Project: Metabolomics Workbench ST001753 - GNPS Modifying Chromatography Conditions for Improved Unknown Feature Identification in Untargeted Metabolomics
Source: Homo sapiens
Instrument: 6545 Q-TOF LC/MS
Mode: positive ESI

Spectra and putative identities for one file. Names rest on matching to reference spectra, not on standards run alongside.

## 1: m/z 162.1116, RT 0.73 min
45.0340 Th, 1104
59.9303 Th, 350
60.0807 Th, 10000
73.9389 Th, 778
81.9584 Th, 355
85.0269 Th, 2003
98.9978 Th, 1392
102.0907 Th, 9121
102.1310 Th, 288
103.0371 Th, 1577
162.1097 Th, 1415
The ion is C7H16NO3+.
Peak assignments: 102.0907 C5H12NO+ (loss of C2H4O2); 60.0807 C3H10N+; 45.0340 C2H5O+

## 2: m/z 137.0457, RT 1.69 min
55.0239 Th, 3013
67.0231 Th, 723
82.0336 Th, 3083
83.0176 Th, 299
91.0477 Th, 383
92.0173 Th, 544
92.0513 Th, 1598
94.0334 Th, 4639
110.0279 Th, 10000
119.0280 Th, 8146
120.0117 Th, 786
Unknown.

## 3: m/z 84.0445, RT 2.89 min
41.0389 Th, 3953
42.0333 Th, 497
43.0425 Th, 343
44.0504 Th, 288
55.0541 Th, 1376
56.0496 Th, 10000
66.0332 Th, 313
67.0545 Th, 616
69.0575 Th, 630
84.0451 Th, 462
The ion is C4H6NO+.
Peak assignments: 84.0451 C4H6NO+ (precursor); 56.0496 C3H6N+ (loss of CO); 42.0333 C2H4N+ (loss of C2H2O); 41.0389 C3H5+ (loss of HNCO)

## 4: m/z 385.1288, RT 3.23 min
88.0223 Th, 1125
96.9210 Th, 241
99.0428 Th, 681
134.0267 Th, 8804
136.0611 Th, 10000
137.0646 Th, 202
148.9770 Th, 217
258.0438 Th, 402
S-adenosylhomocysteine, C14H20N6O5S, [M+H]+, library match (level 2). SMILES Nc1ncnc2c1ncn2C1OC(CSCCC(N)C(=O)O)C(O)C1O.
Peak assignments: 134.0267 C4H8NO2S+ (*SCCC(N)C(=O)O); 88.0223 C3H6NS+

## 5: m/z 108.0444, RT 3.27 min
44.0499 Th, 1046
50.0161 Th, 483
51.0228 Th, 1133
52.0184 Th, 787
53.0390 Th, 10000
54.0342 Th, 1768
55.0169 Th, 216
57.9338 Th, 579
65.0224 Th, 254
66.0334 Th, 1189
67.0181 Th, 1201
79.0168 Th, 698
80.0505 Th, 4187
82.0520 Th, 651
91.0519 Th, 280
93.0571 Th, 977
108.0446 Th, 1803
The ion is C6H6NO+.
Peak assignments: 108.0446 C6H6NO+ (precursor); 79.0168 C5H3O+ (loss of CH3N); 67.0181 C4H3O+ (loss of C2H3N); 66.0334 C4H4N+ (loss of C2H2O); 54.0342 C3H4N+ (loss of C3H2O); 53.0390 C4H5+ (loss of C2HNO); 52.0184 C3H2N+ (loss of C3H4O); 51.0228 C4H3+ (loss of C2H3NO)

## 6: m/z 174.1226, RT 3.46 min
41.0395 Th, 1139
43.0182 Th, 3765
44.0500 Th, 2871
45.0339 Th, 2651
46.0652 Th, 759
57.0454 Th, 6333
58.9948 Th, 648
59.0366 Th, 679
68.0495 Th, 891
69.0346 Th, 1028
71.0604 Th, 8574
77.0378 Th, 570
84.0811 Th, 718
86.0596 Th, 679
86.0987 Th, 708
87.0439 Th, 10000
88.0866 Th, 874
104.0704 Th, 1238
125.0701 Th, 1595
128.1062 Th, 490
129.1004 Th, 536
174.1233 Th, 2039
Likely formula C7H15N3O2 ([M+H]+, ion C7H16N3O2+).
Peak assignments: 174.1233 C7H16N3O2+ (precursor); 125.0701 C6H9N2O+ (loss of CH7NO); 104.0704 C4H10NO2+ (loss of C3H6N2); 88.0866 C3H10N3+ (loss of C4H6O2); 87.0439 C4H7O2+ (loss of C3H9N3); 86.0596 C4H8NO+ (loss of C3H8N2O); 84.0811 C5H10N+ (loss of C2H6N2O2); 77.0378 C6H5+ (loss of CH11N3O2); 71.0604 C3H7N2+; 68.0495 C4H6N+; 57.0454 C2H5N2+; 46.0652 C2H8N+; 45.0339 C2H5O+; 44.0500 C2H6N+; 43.0182 C2H3O+; 41.0395 C3H5+
Structure candidates for C7H15N3O2 [M+H]+, most likely first: CN=C(NC)NCCCC(=O)O (in silico), p=0.21; not listed, p=0.79

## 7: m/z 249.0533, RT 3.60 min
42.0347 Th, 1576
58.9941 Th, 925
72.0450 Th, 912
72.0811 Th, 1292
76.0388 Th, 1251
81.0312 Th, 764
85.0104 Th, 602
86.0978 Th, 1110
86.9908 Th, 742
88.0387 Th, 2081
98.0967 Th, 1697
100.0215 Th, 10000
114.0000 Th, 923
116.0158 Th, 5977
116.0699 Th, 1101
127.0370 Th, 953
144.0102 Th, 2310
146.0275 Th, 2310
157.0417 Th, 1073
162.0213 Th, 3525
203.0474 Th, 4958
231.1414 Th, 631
Likely formula C8H12N2O5S ([M+H]+, ion C8H13N2O5S+). Likely class: Carboxylic acids and derivatives.
Peak assignments: 203.0474 C7H11N2O3S+ (loss of CH2O2); 162.0213 C5H8NO3S+ (loss of C3H5NO2); 146.0275 C5H8NO2S+; 144.0102 C5H6NO2S+; 116.0699 C5H10NO2+; 116.0158 C4H6NOS+; 114.0000 C4H4NOS+; 100.0215 C4H6NS+; 98.0967 C6H12N+; 88.0387 C3H6NO2+; 85.0104 C4H5S+; 76.0388 C2H6NO2+; 72.0811 C4H10N+; 72.0450 C3H6NO+; 58.9941 C2H3S+; 42.0347 C2H4N+
Structure candidates for C8H12N2O5S [M+H]+, most likely first: CC1(C(=O)O)NC(C(=O)NCC(=O)O)CS1 (in silico), p=0.17; O=C(O)CNC(=O)C1CSCC(C(=O)O)N1 (in silico), p=0.03; not listed, p=0.80

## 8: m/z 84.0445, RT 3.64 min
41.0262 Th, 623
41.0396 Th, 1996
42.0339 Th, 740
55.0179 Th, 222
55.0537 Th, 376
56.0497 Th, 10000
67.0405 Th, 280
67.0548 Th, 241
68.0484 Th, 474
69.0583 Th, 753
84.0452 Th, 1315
The ion is C4H6NO+.
Peak assignments: 84.0452 C4H6NO+ (precursor); 56.0497 C3H6N+ (loss of CO); 42.0339 C2H4N+ (loss of C2H2O)

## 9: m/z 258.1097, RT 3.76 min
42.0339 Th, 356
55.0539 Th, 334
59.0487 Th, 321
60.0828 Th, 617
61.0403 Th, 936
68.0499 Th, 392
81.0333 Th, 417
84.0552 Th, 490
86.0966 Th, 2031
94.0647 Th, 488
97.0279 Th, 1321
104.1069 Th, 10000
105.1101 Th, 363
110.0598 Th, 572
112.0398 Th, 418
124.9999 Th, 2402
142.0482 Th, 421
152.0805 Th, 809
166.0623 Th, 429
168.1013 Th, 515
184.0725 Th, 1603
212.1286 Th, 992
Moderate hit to Glycero-3-phosphocholine, [O-]P(=O)(OCC[N+](C)(C)C)OCC(O)CO; C8H20NO6P as [M+H]+. The formula is firmer than the structure.
Peak assignments: 184.0725 C5H15NO4P+ (loss of C3H6O2); 166.0623 C5H13NO3P+ (loss of C3H8O3); 124.9999 C2H6O4P+; 104.1069 C5H14NO+; 86.0966 C5H12N+

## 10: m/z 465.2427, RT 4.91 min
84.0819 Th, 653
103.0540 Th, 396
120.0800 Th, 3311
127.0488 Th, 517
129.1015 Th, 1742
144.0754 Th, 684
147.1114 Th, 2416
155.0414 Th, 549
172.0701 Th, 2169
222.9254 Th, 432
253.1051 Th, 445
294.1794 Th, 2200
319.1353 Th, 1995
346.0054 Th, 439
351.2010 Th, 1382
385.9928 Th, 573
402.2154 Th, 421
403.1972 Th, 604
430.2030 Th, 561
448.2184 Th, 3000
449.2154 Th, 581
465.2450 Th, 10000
Likely formula C21H32N6O6 ([M+H]+, ion C21H33N6O6+). Likely class: Polypeptides.
Peak assignments: 465.2450 C21H33N6O6+ (precursor); 448.2184 C21H30N5O6+ (loss of NH3); 403.1972 C20H27N4O5+ (loss of CH6N2O); 351.2010 C17H27N4O4+; 319.1353 C10H19N6O6+; 253.1051 C11H15N3O4+•; 129.1015 C6H13N2O+; 120.0800 C8H10N+; 103.0540 C8H7+
Structure candidates for C21H32N6O6 [M+H]+, most likely first: NCCCCC(NC(=O)C(Cc1ccccc1)NC(=O)CNC(=O)C(N)CC(N)=O)C(=O)O (in silico), p=0.21; not listed, p=0.79

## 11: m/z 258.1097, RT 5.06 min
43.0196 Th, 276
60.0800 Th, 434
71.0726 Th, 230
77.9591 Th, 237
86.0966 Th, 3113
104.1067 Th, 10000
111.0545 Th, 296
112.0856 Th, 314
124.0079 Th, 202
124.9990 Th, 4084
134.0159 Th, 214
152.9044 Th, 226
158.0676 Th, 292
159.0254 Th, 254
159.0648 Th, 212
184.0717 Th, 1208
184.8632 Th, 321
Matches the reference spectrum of Glycero-3-phosphocholine. Formula C8H20NO6P, ion [M+H]+, structure [O-]P(=O)(OCC[N+](C)(C)C)OCC(O)CO.
Peak assignments: 124.9990 C2H6O4P+; 104.1067 C5H14NO+; 86.0966 C5H12N+; 60.0800 C3H10N+

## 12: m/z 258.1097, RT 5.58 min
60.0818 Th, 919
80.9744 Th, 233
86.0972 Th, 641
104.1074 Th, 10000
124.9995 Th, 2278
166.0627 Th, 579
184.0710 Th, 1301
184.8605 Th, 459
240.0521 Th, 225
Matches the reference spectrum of Glycero-3-phosphocholine. Formula C8H20NO6P, ion [M+H]+, structure C[N+](C)(C)CCOP(=O)([O-])OCC(O)CO.
Peak assignments: 166.0627 C5H13NO3P+ (loss of C3H8O3); 124.9995 C2H6O4P+; 104.1074 C5H14NO+; 86.0972 C5H12N+

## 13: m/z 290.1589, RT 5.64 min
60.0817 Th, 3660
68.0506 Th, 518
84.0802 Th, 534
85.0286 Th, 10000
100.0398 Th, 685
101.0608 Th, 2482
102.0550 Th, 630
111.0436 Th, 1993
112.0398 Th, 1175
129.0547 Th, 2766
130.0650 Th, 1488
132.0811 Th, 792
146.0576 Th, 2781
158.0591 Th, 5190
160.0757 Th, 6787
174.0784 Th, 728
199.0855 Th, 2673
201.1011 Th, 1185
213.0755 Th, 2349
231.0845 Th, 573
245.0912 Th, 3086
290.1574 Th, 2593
Lipid: CAR 6:1;O2 (C13H23NO6, [M+H]+).
Peak assignments: 290.1574 C13H24NO6+ (precursor); 213.0755 C10H13O5+ (loss of C3H11NO); 160.0757 C10H10NO+; 158.0591 C10H8NO+; 132.0811 C9H10N+; 130.0650 C9H8N+; 129.0547 C6H9O3+; 112.0398 C5H6NO2+; 111.0436 C6H7O2+; 102.0550 C4H8NO2+; 100.0398 C4H6NO2+; 85.0286 C4H5O2+; 84.0802 C5H10N+

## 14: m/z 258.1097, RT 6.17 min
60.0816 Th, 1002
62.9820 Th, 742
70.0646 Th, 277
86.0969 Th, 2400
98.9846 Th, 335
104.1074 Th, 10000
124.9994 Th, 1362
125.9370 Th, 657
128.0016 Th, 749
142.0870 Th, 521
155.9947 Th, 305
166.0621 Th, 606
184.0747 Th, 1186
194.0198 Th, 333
Putatively Glycero-3-phosphocholine (C8H20NO6P, [M+H]+): C[N+](C)(C)CCOP(=O)([O-])OCC(O)CO.
Peak assignments: 166.0621 C5H13NO3P+ (loss of C3H8O3); 124.9994 C2H6O4P+; 104.1074 C5H14NO+; 98.9846 H4O4P+; 86.0969 C5H12N+; 60.0816 C3H10N+

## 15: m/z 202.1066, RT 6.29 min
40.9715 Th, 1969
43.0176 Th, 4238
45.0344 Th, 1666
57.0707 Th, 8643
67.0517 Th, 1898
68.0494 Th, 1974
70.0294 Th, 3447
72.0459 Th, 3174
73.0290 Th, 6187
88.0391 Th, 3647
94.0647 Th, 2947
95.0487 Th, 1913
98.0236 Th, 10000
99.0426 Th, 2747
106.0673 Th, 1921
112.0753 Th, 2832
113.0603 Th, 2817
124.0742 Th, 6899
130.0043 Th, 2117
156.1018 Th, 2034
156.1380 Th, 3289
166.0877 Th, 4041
The ion is C9H16NO4+.
Peak assignments: 156.1018 C8H14NO2+ (loss of CH2O2); 113.0603 C6H9O2+ (loss of C3H7NO2); 112.0753 C6H10NO+ (loss of C3H6O3); 98.0236 C4H4NO2+; 95.0487 C6H7O+; 94.0647 C6H8N+; 88.0391 C3H6NO2+; 73.0290 C3H5O2+; 70.0294 C3H4NO+; 68.0494 C4H6N+; 57.0707 C4H9+; 43.0176 C2H3O+
Structure candidates for C9H17NO5 [M+H-H2O]+, most likely first: pantothenic acid, CC(C)(CO)C(O)C(=O)NCCC(=O)O, p=0.30; not listed, p=0.70

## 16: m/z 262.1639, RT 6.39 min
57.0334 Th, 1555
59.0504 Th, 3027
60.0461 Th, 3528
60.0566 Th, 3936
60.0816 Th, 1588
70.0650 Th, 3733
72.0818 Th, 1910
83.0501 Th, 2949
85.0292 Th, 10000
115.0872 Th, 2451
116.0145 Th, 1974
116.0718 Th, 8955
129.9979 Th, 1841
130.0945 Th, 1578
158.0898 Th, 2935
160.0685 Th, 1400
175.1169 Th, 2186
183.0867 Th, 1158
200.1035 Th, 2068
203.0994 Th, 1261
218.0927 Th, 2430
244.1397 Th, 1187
[M+H]+ of CAR 5:0;O, C12H23NO5 (rule-based lipid annotation).
Peak assignments: 85.0292 C4H5O2+; 70.0650 C4H8N+; 60.0816 C3H10N+; 57.0334 C3H5O+

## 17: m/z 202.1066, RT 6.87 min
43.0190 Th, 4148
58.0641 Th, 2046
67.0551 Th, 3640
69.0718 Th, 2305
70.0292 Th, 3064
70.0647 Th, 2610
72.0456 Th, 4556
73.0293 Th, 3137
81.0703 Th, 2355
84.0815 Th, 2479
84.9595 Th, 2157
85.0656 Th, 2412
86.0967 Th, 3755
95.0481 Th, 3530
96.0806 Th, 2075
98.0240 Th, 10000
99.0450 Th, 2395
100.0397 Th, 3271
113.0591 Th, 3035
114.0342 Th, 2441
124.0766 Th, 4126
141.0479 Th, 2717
The ion is C9H16NO4+.
Peak assignments: 113.0591 C6H9O2+ (loss of C3H7NO2); 100.0397 C4H6NO2+; 98.0240 C4H4NO2+; 96.0806 C6H10N+; 95.0481 C6H7O+; 86.0967 C5H12N+; 84.0815 C5H10N+; 81.0703 C6H9+; 70.0647 C4H8N+; 70.0292 C3H4NO+; 67.0551 C5H7+; 58.0641 C3H8N+
Structure candidates for C9H17NO5 [M+H-H2O]+, most likely first: pantothenic acid, CC(C)(CO)C(O)C(=O)NCCC(=O)O, p=0.30; not listed, p=0.70

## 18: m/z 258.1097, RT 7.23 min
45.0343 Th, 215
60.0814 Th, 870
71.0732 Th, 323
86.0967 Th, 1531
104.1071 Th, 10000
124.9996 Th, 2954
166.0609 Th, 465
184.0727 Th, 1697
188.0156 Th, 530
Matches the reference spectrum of Glycero-3-phosphocholine. Formula C8H20NO6P, ion [M+H]+, structure C[N+](C)(C)CCOP(=O)([O-])OCC(O)CO.
Peak assignments: 184.0727 C5H15NO4P+ (loss of C3H6O2); 124.9996 C2H6O4P+; 104.1071 C5H14NO+; 86.0967 C5H12N+; 60.0814 C3H10N+; 45.0343 C2H5O+

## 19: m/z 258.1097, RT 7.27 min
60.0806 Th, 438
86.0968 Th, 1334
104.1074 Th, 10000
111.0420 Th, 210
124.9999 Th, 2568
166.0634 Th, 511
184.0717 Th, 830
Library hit: Glycero-3-phosphocholine; C8H20NO6P; [M+H]+; C[N+](C)(C)CCOP(=O)([O-])OCC(O)CO.
Peak assignments: 166.0634 C5H13NO3P+ (loss of C3H8O3); 124.9999 C2H6O4P+; 104.1074 C5H14NO+; 86.0968 C5H12N+; 60.0806 C3H10N+

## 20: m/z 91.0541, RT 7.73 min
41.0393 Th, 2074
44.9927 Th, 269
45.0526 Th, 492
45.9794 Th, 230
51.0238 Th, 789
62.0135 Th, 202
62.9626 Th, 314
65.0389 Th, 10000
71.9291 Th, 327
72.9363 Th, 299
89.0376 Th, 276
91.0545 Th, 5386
The ion is C7H7+.
Peak assignments: 91.0545 C7H7+ (precursor); 65.0389 C5H5+ (loss of C2H2); 51.0238 C4H3+ (loss of C3H4); 41.0393 C3H5+ (loss of C4H2)

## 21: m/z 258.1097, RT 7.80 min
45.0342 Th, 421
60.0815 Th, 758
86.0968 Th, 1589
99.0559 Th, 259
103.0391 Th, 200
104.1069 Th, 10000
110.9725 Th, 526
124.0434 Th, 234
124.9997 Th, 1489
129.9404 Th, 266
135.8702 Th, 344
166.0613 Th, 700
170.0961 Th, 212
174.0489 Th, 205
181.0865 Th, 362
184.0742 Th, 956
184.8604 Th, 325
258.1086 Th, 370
Neutral formula C8H20NO6P ([M+H]+); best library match Glycero-3-phosphocholine, SMILES OC(CO)COP(=O)([O-])OCC[N+](C)(C)C.
Peak assignments: 258.1086 C8H21NO6P+ (precursor); 124.9997 C2H6O4P+; 104.1069 C5H14NO+; 86.0968 C5H12N+; 60.0815 C3H10N+; 45.0342 C2H5O+

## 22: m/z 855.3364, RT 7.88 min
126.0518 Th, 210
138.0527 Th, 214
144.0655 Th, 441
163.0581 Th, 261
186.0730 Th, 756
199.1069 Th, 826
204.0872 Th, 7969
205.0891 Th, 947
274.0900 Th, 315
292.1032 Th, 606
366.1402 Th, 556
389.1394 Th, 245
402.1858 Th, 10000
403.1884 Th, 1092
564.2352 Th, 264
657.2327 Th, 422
No annotation.

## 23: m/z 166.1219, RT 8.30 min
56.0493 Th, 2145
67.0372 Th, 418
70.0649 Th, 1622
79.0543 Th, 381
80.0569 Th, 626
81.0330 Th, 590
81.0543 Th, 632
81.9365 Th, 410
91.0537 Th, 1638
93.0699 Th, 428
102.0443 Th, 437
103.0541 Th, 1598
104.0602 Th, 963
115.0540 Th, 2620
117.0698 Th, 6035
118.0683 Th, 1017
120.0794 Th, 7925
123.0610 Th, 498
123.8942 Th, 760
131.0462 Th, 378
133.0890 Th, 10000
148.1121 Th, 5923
The ion is C10H16NO+.
Peak assignments: 148.1121 C10H14N+ (loss of H2O); 133.0890 C9H11N+•; 117.0698 C9H9+ (loss of CH7NO); 103.0541 C8H7+ (loss of C2H9NO); 93.0699 C7H9+ (loss of C3H7NO); 91.0537 C7H7+ (loss of C3H9NO); 81.0330 C5H5O+ (loss of C5H11N); 70.0649 C4H8N+ (loss of C6H8O); 56.0493 C3H6N+

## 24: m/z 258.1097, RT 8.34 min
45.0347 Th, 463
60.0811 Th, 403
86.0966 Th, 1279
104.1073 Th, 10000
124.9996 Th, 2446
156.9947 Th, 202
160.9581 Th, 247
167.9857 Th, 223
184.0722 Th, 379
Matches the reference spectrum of Glycero-3-phosphocholine. Formula C8H20NO6P, ion [M+H]+, structure C[N+](C)(C)CCOP(=O)([O-])OCC(O)CO.
Peak assignments: 184.0722 C5H15NO4P+ (loss of C3H6O2); 124.9996 C2H6O4P+; 104.1073 C5H14NO+; 86.0966 C5H12N+; 60.0811 C3H10N+

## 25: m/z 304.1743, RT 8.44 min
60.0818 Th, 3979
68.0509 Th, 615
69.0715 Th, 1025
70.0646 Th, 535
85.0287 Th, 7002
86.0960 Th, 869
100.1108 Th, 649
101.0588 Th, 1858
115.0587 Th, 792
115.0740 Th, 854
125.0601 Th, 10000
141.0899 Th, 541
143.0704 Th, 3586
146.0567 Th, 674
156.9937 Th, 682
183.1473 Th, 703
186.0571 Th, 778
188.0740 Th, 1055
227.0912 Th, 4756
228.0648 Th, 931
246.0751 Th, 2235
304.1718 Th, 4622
Level 3: CAR 7:1;O2 | C14H25NO6 | [M+H]+.
Peak assignments: 304.1718 C14H26NO6+ (precursor); 227.0912 C11H15O5+ (loss of C3H11NO); 143.0704 C7H11O3+; 141.0899 C8H13O2+; 125.0601 C7H9O2+; 101.0588 C5H9O2+; 86.0960 C5H12N+; 85.0287 C4H5O2+; 70.0646 C4H8N+
